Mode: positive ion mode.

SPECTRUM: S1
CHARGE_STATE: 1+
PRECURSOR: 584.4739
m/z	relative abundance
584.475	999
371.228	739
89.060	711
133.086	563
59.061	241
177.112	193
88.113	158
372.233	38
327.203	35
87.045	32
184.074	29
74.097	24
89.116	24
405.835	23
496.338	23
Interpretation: Composition C30H66NO9+; not identified further. tR 1.6 min.
Peak formulas, by exact mass: 87.045 = C4H7O2+; 89.060 = C4H9O2+; 133.086 = C6H13O3+; 177.112 = C8H17O4+; 327.203 = C14H31O8+; 371.228 = C16H35O9+; 584.475 = C30H66NO9+ precursor

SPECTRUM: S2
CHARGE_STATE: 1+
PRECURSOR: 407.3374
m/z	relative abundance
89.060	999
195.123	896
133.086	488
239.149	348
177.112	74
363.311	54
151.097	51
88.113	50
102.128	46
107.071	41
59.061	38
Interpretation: Formula C22H46O6, ion [M+H]+. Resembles Laureth-5 (CCCCCCCCCCCCOCCOCCOCCOCCOCCO) but not peak for peak; possibly an isomer. Branching and double-bond position are not determined by this spectrum. tR 1.7 min.
Peak formulas, by exact mass: 151.097 = C6H15O4+; 195.123 = C8H19O5+; 239.149 = C10H23O6+

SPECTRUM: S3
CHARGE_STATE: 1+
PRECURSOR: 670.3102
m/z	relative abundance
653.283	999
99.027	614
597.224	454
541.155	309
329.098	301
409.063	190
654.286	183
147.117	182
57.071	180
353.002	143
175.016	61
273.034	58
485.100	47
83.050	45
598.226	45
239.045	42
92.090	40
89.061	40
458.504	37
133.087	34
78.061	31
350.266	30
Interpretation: Precursor ion composition C35H41FN9O2S+; no structure assigned. tR 2.7 min.
Peak formulas, by exact mass: 57.071 = C4H9+; 83.050 = C5H7O+; 99.027 = C5H7S+; 147.117 = C11H15+; 597.224 = C31H30FN8O2S+ (C4H11N lost); 653.283 = C35H38FN8O2S+ (NH3 lost)

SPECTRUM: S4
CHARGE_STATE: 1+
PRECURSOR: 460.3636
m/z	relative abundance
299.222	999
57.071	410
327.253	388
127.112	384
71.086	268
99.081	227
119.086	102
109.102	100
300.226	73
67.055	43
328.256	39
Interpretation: Composition C25H50NO6+; not identified further. tR 4.0 min.
Peak formulas, by exact mass: 57.071 = C4H9+; 67.055 = C5H7+; 71.086 = C5H11+; 99.081 = C6H11O+; 109.102 = C8H13+; 119.086 = C9H11+; 127.112 = C8H15O+; 299.222 = C17H31O4+; 327.253 = C19H35O4+

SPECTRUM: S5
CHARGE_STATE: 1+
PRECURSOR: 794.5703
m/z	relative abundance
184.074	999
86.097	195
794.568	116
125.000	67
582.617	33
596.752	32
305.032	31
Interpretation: Composition C45H81NO8P+; not identified further. Class: Glycerophospholipids. tR 7.0 min.
Peak formulas, by exact mass: 86.097 = C5H12N+; 125.000 = C2H6O4P+; 184.074 = C5H15NO4P+; 794.568 = C45H81NO8P+ precursor

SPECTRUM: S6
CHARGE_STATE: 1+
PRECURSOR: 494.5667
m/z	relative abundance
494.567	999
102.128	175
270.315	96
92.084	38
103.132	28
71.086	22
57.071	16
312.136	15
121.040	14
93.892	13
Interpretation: Composition C34H72N+; not identified further. tR 7.2 min.
Peak formulas, by exact mass: 57.071 = C4H9+; 71.086 = C5H11+; 102.128 = C6H16N+; 494.567 = C34H72N+ precursor

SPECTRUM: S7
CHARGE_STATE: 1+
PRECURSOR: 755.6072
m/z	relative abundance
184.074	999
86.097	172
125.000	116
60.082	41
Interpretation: Fragments are those of a sphingomyelin. Mass fits SM 38:3;O2, C43H83N2O6P, as [M+H]+. tR 7.9 min.
Peak formulas, by exact mass: 60.082 = C3H10N+; 86.097 = C5H12N+; 125.000 = C2H6O4P+; 184.074 = C5H15NO4P+

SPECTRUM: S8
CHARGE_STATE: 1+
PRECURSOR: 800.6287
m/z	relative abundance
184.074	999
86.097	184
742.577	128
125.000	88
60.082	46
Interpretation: Unassigned. tR 8.6 min.

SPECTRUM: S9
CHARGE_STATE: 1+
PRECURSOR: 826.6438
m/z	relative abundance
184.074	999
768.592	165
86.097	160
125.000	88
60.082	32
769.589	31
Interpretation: No confident match or formula. tR 8.7 min.

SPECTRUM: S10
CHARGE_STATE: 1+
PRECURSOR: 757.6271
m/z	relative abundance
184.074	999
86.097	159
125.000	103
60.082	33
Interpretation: [M+H]+ of SM 38:2;O2, C43H85N2O6P. tR 9.7 min.
Peak formulas, by exact mass: 86.097 = C5H12N+; 125.000 = C2H6O4P+; 184.074 = C5H15NO4P+

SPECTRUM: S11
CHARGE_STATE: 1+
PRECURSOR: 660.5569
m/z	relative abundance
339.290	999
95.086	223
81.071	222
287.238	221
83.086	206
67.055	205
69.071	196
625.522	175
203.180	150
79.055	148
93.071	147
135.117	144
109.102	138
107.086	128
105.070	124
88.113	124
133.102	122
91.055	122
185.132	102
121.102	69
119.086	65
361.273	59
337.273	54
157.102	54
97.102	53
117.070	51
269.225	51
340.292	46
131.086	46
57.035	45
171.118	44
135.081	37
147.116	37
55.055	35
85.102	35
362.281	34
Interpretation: Composition C41H74NO5+; not identified further. tR 10.6 min.
Peak formulas, by exact mass: 57.035 = C3H5O+; 67.055 = C5H7+; 69.071 = C5H9+; 79.055 = C6H7+; 81.071 = C6H9+; 83.086 = C6H11+; 91.055 = C7H7+; 93.071 = C7H9+; 95.086 = C7H11+; 97.102 = C7H13+; 105.070 = C8H9+; 107.086 = C8H11+; 109.102 = C8H13+; 117.070 = C9H9+; 119.086 = C9H11+; 121.102 = C9H13+; 131.086 = C10H11+; 133.102 = C10H13+; 135.117 = C10H15+; 157.102 = C12H13+; 171.118 = C13H15+; 185.132 = C14H17+; 203.180 = C15H23+; 287.238 = C20H31O+; 339.290 = C21H39O3+; 625.522 = C41H69O4+ (H2O + NH3 lost)

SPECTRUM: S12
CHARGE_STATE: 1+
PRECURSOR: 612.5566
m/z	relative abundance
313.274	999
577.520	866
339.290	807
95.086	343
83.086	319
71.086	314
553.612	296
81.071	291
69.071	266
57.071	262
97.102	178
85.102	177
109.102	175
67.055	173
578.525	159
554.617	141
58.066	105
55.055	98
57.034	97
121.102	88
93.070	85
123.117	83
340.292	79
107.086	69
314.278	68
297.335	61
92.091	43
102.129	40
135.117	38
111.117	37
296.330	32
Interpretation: Composition C37H74NO5+; not identified further. tR 11.1 min.
Peak formulas, by exact mass: 55.055 = C4H7+; 57.034 = C3H5O+; 57.071 = C4H9+; 67.055 = C5H7+; 69.071 = C5H9+; 71.086 = C5H11+; 81.071 = C6H9+; 83.086 = C6H11+; 85.102 = C6H13+; 93.070 = C7H9+; 95.086 = C7H11+; 97.102 = C7H13+; 107.086 = C8H11+; 109.102 = C8H13+; 121.102 = C9H13+; 123.117 = C9H15+; 313.274 = C19H37O3+; 339.290 = C21H39O3+; 577.520 = C37H69O4+ (H2O + NH3 lost)

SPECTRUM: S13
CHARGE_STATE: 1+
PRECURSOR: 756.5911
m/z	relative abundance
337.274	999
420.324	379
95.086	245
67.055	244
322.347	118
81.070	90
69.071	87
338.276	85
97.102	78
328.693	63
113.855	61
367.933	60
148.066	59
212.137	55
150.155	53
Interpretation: Composition C43H83NO7P+; not identified further. tR 11.1 min.
Peak formulas, by exact mass: 67.055 = C5H7+; 69.071 = C5H9+; 81.070 = C6H9+; 95.086 = C7H11+; 97.102 = C7H13+; 337.274 = C21H37O3+

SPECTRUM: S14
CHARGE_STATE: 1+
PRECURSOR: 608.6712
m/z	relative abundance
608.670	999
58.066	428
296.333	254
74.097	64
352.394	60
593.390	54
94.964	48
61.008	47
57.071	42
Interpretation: Composition C41H86NO+; not identified further. tR 11.8 min.
Peak formulas, by exact mass: 57.071 = C4H9+; 58.066 = C3H8N+; 74.097 = C4H12N+; 296.333 = C20H42N+; 352.394 = C24H50N+; 608.670 = C41H86NO+ precursor

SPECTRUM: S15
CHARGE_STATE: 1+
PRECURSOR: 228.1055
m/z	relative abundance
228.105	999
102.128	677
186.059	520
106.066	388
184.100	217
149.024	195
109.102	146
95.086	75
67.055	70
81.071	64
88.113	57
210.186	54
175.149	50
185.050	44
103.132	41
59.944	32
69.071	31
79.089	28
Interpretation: Formula C11H17NO2S ([M+H]+), rings plus double bonds: 4. No structure assigned. tR 15.6 min.
Peak formulas, by exact mass: 67.055 = C5H7+; 69.071 = C5H9+; 81.071 = C6H9+; 88.113 = C5H14N+; 95.086 = C7H11+; 106.066 = C7H8N+; 109.102 = C8H13+; 186.059 = C8H12NO2S+ (C3H6 lost); 228.105 = C11H18NO2S+ precursor

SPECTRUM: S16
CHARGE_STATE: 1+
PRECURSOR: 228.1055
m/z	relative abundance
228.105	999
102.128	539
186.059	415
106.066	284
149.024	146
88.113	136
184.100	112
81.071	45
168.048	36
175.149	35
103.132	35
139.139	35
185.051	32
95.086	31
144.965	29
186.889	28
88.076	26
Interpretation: Formula only (level 4): C11H17NO2S, [M+H]+. tR 16.1 min.
Peak formulas, by exact mass: 81.071 = C6H9+; 88.076 = C4H10NO+; 88.113 = C5H14N+; 95.086 = C7H11+; 106.066 = C7H8N+; 168.048 = C8H10NOS+ (C3H8O lost); 186.059 = C8H12NO2S+ (C3H6 lost); 228.105 = C11H18NO2S+ precursor

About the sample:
Organism or sample type: Homo sapiens
Preparation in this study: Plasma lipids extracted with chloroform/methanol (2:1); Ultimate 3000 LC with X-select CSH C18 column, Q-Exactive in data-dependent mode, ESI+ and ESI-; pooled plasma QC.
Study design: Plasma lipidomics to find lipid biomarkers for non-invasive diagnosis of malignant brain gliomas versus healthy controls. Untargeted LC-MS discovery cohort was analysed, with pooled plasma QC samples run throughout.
Sample metadata: material: plasma; extract: chloroform/methanol (2:1); method: positive mode (ESI+)
Project: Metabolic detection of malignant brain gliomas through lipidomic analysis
